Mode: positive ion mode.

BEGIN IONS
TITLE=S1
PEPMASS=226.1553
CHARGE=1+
70.065 81 C4H8N+
84.081 84 C5H10N+
125.071 167 C6H9N2O+
129.102 32
153.066 22
181.134 55 C10H17N2O+
209.129 999 C11H17N2O2+
226.155 548 precursor
END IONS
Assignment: Ion formula C11H20N3O2+; adduct and structure open. Retention time: 144 s.

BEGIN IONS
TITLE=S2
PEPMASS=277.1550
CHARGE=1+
70.066 36
84.081 31 C5H10N+
86.097 312 C5H12N+
107.049 286 C7H7O+
114.091 59 C6H12NO+
119.049 34 C8H7O+
121.065 31 C8H9O+
136.076 999 C8H10NO+
147.044 21 C9H7O2+
171.113 173 C8H15N2O2+
204.139 111 C13H18NO+
232.133 58 C14H18NO2+
249.160 150 C14H21N2O2+
277.155 344 precursor
END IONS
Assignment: Cyclo(Tyr-Leu), C15H20N2O3, [M+H]+, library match (level 2). SMILES CC(C)CC1NC(=O)C(Cc2ccc(O)cc2)NC1=O Stereochemistry is not determined. Retention time: 144 s.

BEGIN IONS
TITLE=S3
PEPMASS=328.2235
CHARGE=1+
70.066 132
72.081 24
83.061 24 C4H7N2+
84.044 17
84.081 68
86.097 62
93.045 12 C5H5N2+
95.060 64 C5H7N2+
110.071 424 C5H8N3+
112.087 68 C5H10N3+
120.081 11
129.103 27
130.050 11
145.065 10
155.143 10
156.077 147 C6H10N3O2+
169.134 63
267.208 17
282.218 269 C15H28N3O2+
283.203 20
284.233 22 C15H30N3O2+
328.224 999 precursor
END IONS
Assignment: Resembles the [M+H]+ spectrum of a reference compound (CCCCCCCCC(C)NC(Cc1cnc[nH]1)C(=O)O, m/z 296.2333); the precursor differs by +O2. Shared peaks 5, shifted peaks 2. Ion C16H30N3O4+, neutral C16H29N3O4. Treat the relationship as a lead only. Retention time: 145 s.

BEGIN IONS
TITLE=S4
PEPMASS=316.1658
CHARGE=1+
86.097 41 C5H12N+
130.065 144 C9H8N+
142.065 21
157.076 999 C10H9N2+
159.092 214 C10H11N2+
185.071 178 C11H9N2O+
270.160 117 C16H20N3O+
316.166 638 precursor
END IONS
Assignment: Ion formula C17H22N3O3+; adduct and structure open. Retention time: 145 s.

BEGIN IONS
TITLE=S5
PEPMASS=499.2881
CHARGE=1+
70.066 482 C4H8N+
72.081 78 C4H10N+
84.045 42 C4H6NO+
84.081 121 C5H10N+
86.097 426 C5H12N+
101.963 39
128.020 33
129.102 69 C6H13N2O+
173.092 948 C7H13N2O3+
183.113 101 C9H15N2O2+
200.139 61 C9H18N3O2+
211.108 133 C10H15N2O3+
228.135 999 C10H18N3O3+
272.161 98 C12H22N3O4+
327.203 144 C15H27N4O4+
389.766 44
434.673 40
461.819 43
END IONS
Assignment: Likely formula C22H38N6O7 ([M+H]+, ion C22H39N6O7+). Retention time: 147 s.

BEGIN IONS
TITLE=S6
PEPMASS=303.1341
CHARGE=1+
84.081 27
134.060 238 C8H8NO+
140.071 36
152.071 999 C8H10NO2+
169.097 233 C8H13N2O2+
214.098 108
260.103 67
285.099 283
285.125 85
303.135 165 precursor
END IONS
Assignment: Ion formula C16H19N2O4+; adduct and structure open. Retention time: 148 s.

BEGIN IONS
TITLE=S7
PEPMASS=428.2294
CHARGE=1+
70.066 611 C4H8N+
84.081 811 C5H10N+
86.097 87 C5H12N+
120.081 88 C8H10N+
129.102 190 C6H13N2O+
158.060 117 C10H8NO+
175.086 182 C10H11N2O+
176.082 97 C9H10N3O+
191.118 250 C11H15N2O+
208.145 185 C11H18N3O+
209.129 98 C11H17N2O2+
225.171 128 C11H21N4O+
226.155 215 C11H20N3O2+
248.139 215 C13H18N3O2+
260.140 336 C14H18N3O2+
265.166 356 C13H21N4O2+
277.166 273 C14H21N4O2+
300.135 211 C16H18N3O3+
393.195 102
410.219 771 C22H28N5O3+
411.203 92 C22H27N4O4+
428.230 999 precursor
END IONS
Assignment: Ion formula C22H30N5O4+; adduct and structure open. Retention time: 149 s.

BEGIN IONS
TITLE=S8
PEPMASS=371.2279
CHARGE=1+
70.066 52
84.081 36
86.097 27
87.044 40
89.060 999 C4H9O2+ (piece *CCOCCO)
107.070 50 C4H11O3+ (piece *OCCOCCO)
129.103 23
130.086 27
133.086 529 C6H13O3+ (piece *CCOCCOCCO)
177.112 116 C8H17O4+ (piece *CCOCCOCCOCCO)
371.228 31 precursor
END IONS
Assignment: [M+H]+ of C16H34O9: Octaethylene glycol, OCCOCCOCCOCCOCCOCCOCCOCCO. Likely class: Organooxygen compounds. Retention time: 149 s.
Ranked candidates for C16H34O9 [M+H]+: Octaethylene glycol, OCCOCCOCCOCCOCCOCCOCCOCCO, p=0.92; something else, p=0.08

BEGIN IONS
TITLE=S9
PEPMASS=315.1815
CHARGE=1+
69.070 36
70.066 42 C4H8N+
75.056 22
84.081 21
86.097 81 C5H12N+
118.065 48 C8H8N+
130.065 38
145.076 184 C9H9N2+
157.076 57 C10H9N2+
170.129 37
186.128 20
196.112 22
198.124 351 C9H16N3O2+
202.098 289 C11H12N3O+
213.139 999 C14H17N2+
243.087 28
244.108 28
270.160 202 C16H20N3O+
298.155 27
315.182 812 precursor
END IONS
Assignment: Best ion formula, uncertain: C17H23N4O2+. Retention time: 150 s.

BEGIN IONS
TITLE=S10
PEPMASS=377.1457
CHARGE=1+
57.034 86 C3H5O+
61.029 28 C2H5O2+
69.034 134 C4H5O+
71.013 37 C3H3O2+
71.050 46 C4H7O+
73.029 27 C3H5O2+
75.044 34 C3H7O2+
81.034 49 C5H5O+
99.044 92 C5H7O2+
117.055 24 C5H9O3+
172.087 72 C10H10N3+
200.082 35 C11H10N3O+
216.077 47 C11H10N3O2+
243.088 999 C12H11N4O2+ (piece *n1c2nc(=O)[nH]c(=O)c-2nc2cc(C)c(C)cc21)
359.135 45 C17H19N4O5+
377.146 899 precursor
END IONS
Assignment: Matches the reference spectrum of Riboflavin. Formula C17H20N4O6, ion [M+H]+, structure Cc1cc2nc3c(=O)[nH]c(=O)nc-3n(CC(O)C(O)C(O)CO)c2cc1C. Compound class: Pteridines and derivatives. Retention time: 150 s.

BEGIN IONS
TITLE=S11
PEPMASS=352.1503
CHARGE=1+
61.029 63 C2H5O2+
70.066 338 C4H8N+
84.081 187 C5H10N+
86.097 144 C5H12N+
110.071 67 C5H8N3+
116.071 66 C5H10NO2+
120.081 78 C8H10N+
136.076 106 C8H10NO+
147.092 364 C9H11N2+
159.092 193 C10H11N2+
173.071 163 C10H9N2O+
173.108 227 C11H13N2+
175.087 209 C10H11N2O+
185.107 78 C12H13N2+
217.097 105 C12H13N2O2+
218.093 428 C11H12N3O2+
219.077 389 C11H11N2O3+
220.120 104
291.134 173 C15H19N2O4+
334.140 153 C16H20N3O5+
335.124 236 C16H19N2O6+
352.151 999 precursor
END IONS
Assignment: Ion formula C16H22N3O6+; adduct and structure open. Retention time: 152 s.

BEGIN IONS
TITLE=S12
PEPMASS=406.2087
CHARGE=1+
70.065 799 C4H8N+
72.081 99 C4H10N+
84.045 62 C4H6NO+
84.081 141 C5H10N+
86.097 262 C5H12N+
110.071 64 C5H8N3+
112.087 615 C5H10N3+
114.103 146 C5H12N3+
115.087 435 C5H11N2O+
116.071 486 C5H10NO2+
140.082 213 C6H10N3O+
157.109 58 C6H13N4O+
158.092 80 C6H12N3O2+
175.119 166 C6H15N4O2+
188.107 74 C12H14NO+
231.113 159 C13H15N2O2+
255.146 62 C11H19N4O3+
272.172 272 C11H22N5O3+
274.119 97 C14H16N3O3+
291.146 438 C14H19N4O3+
309.156 530 C14H21N4O4+
406.209 999 precursor
END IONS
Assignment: Likely formula C19H27N5O5 ([M+H]+, ion C19H28N5O5+). Likely class: Carboxylic acids and derivatives. Retention time: 152 s.

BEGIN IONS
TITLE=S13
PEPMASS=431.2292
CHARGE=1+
70.066 999 C4H8N+
84.045 21
84.081 45 C5H10N+
86.097 116 C5H12N+
110.071 20
129.102 22
130.065 26
157.077 26
158.060 26
175.087 160 C10H11N2O+
183.149 474 C10H19N2O+
203.082 133 C11H11N2O2+
211.144 129 C11H19N2O2+
221.092 283 C11H13N2O3+
334.177 54 C17H24N3O4+
431.230 20 precursor
END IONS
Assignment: Likely formula C22H30N4O5 ([M+H]+, ion C22H31N4O5+). Likely class: Carboxylic acids and derivatives. Retention time: 153 s.

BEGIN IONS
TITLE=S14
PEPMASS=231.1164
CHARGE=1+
70.066 118 C4H8N+
71.069 27
72.081 23
84.081 21
86.097 111 C5H12N+
101.071 26
127.087 60 C6H11N2O+
138.092 22
155.118 140 C8H15N2O+
183.113 999 C9H15N2O2+
231.117 42 precursor
END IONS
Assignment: Ion formula C10H19N2O2S+; adduct and structure open. Retention time: 156 s.

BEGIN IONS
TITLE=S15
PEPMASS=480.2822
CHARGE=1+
70.066 897 C4H8N+
84.081 52 C5H10N+
86.096 116 C5H12N+
110.071 29
116.071 88 C5H10NO2+
127.087 143 C6H11N2O+
129.103 23
155.082 999 C7H11N2O2+
183.077 32
183.149 911 C10H19N2O+
211.145 137 C11H19N2O2+
229.155 22
240.171 166 C12H22N3O2+
250.155 27
252.135 263 C12H18N3O3+
268.166 73 C13H22N3O3+
326.208 29
337.224 780 C17H29N4O3+
365.219 499 C18H29N4O4+
480.283 127 precursor
END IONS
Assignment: Likely formula C23H37N5O6 ([M+H]+, ion C23H38N5O6+). Likely class: Polypeptides. Retention time: 162 s.
Ranked candidates for C23H37N5O6 [M+H]+: CCC(C)C(NC(=O)C1CCCN1C(=O)CNC(=O)C1CCCN1)C(=O)N1CCCC1C(=O)O, p=0.51; CC(C)CC(NC(=O)C1CCCN1C(=O)CNC(=O)C1CCCN1)C(=O)N1CCCC1C(=O)O (in silico), p=0.03; something else, p=0.46

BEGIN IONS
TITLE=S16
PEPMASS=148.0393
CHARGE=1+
56.965 12
65.039 7
77.006 6
84.045 81
92.050 64 C6H6N+
95.049 34
102.055 32
103.054 6
105.045 6
107.049 5
118.066 15
120.045 233 C7H6NO+
120.081 7
120.089 7
121.028 6
130.029 106
130.049 15
130.065 51
131.050 11
146.024 10
148.039 999 precursor
END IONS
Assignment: Likely formula C8H5NO2 ([M+H]+, ion C8H6NO2+). Retention time: 164 s.
Ranked candidates for C8H5NO2 [M+H]+: Isatin, O=C1C(O)=Nc2ccccc21, p=0.38; Phthalimide, O=C1N=C(O)c2ccccc21, p=0.08; something else, p=0.54

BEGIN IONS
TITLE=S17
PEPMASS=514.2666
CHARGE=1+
70.066 815 C4H8N+
84.081 27
86.097 38
116.071 410 C5H10NO2+
120.081 53 C8H10N+
127.087 58 C6H11N2O+
155.082 304 C7H11N2O2+
173.092 534 C7H13N2O3+
217.134 171 C13H17N2O+
245.129 96 C14H17N2O2+
270.145 999 C12H20N3O4+
417.213 23
514.263 25 precursor
END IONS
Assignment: Ion formula C26H36N5O6+; adduct and structure open. Retention time: 165 s.

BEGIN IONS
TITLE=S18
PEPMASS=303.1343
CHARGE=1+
55.055 29
56.050 28
70.065 21
82.065 368 C5H8N+
84.081 812 C5H10N+
100.076 40
128.071 999 C6H10NO2+
130.086 79 C6H12NO2+
159.044 62 C10H7O2+
174.055 91 C10H8NO2+
176.071 37
214.084 28
240.102 471 C15H14NO2+
242.118 105 C15H16NO2+
258.113 45 C15H16NO3+
285.098 34
303.134 366 precursor
END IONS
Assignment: Ion formula C16H19N2O4+; adduct and structure open. Retention time: 170 s.
Ranked candidates for C16H18N2O4 [M+H]+: 2-amino-6-[(1,4-dioxonaphthalen-2-yl)amino]hexanoic acid, NC(CCCCNC1=CC(=O)c2ccccc2C1=O)C(=O)O, p=0.22; 6-amino-2-[(1,4-dioxonaphthalen-2-yl)amino]hexanoic acid, NCCCCC(NC1=CC(=O)c2ccccc2C1=O)C(=O)O, p=0.12; NC(CCCCNC1=CC(=O)C(=O)c2ccccc21)C(=O)O (in silico), p=0.06; something else, p=0.60

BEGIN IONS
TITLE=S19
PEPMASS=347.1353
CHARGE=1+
59.050 39
70.065 25
87.044 999 C4H7O2+
172.087 20
198.103 24
226.098 40 C13H12N3O+
243.088 94 C12H11N4O2+
244.108 49 C13H14N3O2+
272.103 25
297.098 50 C15H13N4O3+
315.109 614 C15H15N4O4+
329.125 943 C16H17N4O4+
347.136 72 precursor
END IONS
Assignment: Likely formula C16H18N4O5 ([M+H]+, ion C16H19N4O5+). Retention time: 171 s.

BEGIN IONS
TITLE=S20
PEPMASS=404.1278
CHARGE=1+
70.065 139 C4H8N+
84.045 22
84.081 707 C5H10N+
86.097 53 C5H12N+
101.107 41 C5H13N2+
110.071 29
128.071 74 C6H10NO2+
129.102 326 C6H13N2O+
130.086 180 C6H12NO2+
147.113 156 C6H15N2O2+
155.082 40 C7H11N2O2+
173.092 69 C7H13N2O3+
198.055 84
230.027 440 C12H8NO2S+
232.043 999 C12H10NO2S+
258.022 82 C13H8NO3S+
276.033 30
404.128 677 precursor
END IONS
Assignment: Best formula C19H21N3O5S as [M+H]+; not identified further. Retention time: 172 s.

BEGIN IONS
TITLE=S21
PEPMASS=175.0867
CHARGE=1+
105.034 20
118.065 724 C8H8N+
130.065 445 C9H8N+
132.044 90 C8H6NO+
147.044 79
157.076 999 C10H9N2+
158.060 498 C10H8NO+
175.087 169 precursor
END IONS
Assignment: Ion formula C10H11N2O+; adduct and structure open. Possibly formed in the source. Retention time: 172 s.

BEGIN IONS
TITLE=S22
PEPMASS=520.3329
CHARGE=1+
70.066 51
87.044 84 C4H7O2+
89.060 999 C4H9O2+
107.070 37
131.070 30
133.086 599 C6H13O3+
177.112 150 C8H17O4+
503.308 39
END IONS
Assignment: Ion formula C22H50NO12+; adduct and structure open. Likely class: Organooxygen compounds. Retention time: 173 s.

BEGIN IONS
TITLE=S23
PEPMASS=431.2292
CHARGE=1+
70.065 999 C4H8N+
86.097 97 C5H12N+
130.065 26
157.076 27
158.060 33
159.092 32
175.087 175 C10H11N2O+
183.149 588 C10H19N2O+
203.082 173 C11H11N2O2+
211.144 157 C11H19N2O2+
221.092 351 C11H13N2O3+
334.176 57 C17H24N3O4+
431.229 28 precursor
END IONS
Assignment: Likely formula C22H30N4O5 ([M+H]+, ion C22H31N4O5+). Likely class: Carboxylic acids and derivatives. Retention time: 173 s.

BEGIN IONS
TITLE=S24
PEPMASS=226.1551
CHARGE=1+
70.065 75 C4H8N+
84.081 86 C5H10N+
125.071 162 C6H9N2O+
129.102 22
181.134 51 C10H17N2O+
209.129 999 C11H17N2O2+
226.155 562 precursor
END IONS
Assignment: Ion formula C11H20N3O2+; adduct and structure open. Retention time: 174 s.

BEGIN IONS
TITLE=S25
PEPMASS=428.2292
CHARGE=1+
70.066 999 C4H8N+
84.081 834 C5H10N+
86.097 127 C5H12N+
129.102 182 C6H13N2O+
158.060 113 C10H8NO+
175.087 221 C10H11N2O+
176.082 98 C9H10N3O+
191.118 224 C11H15N2O+
208.144 186 C11H18N3O+
209.129 112 C11H17N2O2+
225.171 158 C11H21N4O+
226.155 239 C11H20N3O2+
248.140 213 C13H18N3O2+
260.140 278 C14H18N3O2+
265.166 315 C13H21N4O2+
277.166 258 C14H21N4O2+
300.135 261 C16H18N3O3+
330.145 92 C17H20N3O4+
331.148 333
393.192 104 C22H25N4O3+
410.219 725 C22H28N5O3+
428.231 909 precursor
END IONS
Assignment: Ion formula C22H30N5O4+; adduct and structure open. Retention time: 175 s.

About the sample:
Species named by the depositors: Bacteria
Acquired on: Q Exactive
Treatment: iron added
Strain: JB182
Title: Cheese culture extracts 20190516
